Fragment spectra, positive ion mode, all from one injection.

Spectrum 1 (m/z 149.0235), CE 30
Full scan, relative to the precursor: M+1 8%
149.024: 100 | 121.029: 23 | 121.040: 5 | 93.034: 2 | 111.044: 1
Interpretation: Composition C8H5O3+; not identified further. Retention time: 5.5 min.

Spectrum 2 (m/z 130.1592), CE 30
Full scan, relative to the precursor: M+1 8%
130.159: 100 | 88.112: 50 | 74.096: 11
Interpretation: Composition C8H20N+; not identified further. Likely class: Organonitrogen compounds. Retention time: 5.5 min.

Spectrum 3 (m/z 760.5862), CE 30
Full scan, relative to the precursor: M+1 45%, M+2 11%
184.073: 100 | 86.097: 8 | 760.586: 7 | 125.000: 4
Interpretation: Main product ions: 184.073 C5H15NO4P+, 86.097 C5H12N+. Likely formula C42H82NO8P ([M+H]+, ion C42H83NO8P+). Likely class: Glycerophospholipids. Retention time: 5.5 min.

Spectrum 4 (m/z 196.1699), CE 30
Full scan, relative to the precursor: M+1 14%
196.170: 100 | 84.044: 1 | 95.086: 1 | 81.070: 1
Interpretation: Composition C12H22NO+; not identified further. Retention time: 5.5 min.

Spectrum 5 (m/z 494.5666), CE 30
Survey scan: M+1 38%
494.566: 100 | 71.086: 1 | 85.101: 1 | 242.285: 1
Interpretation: Composition C34H72N+; not identified further. Retention time: 5.5 min.

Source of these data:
Species: Arabidopsis thaliana
Instrument: Thermo Q Exactive HF hybrid Orbitrap
This injection: method: lipidomics, CSH C18, positive mode; material: plant tissue
Project: Arabidopsis Nit1 knockout metabolomics
Repository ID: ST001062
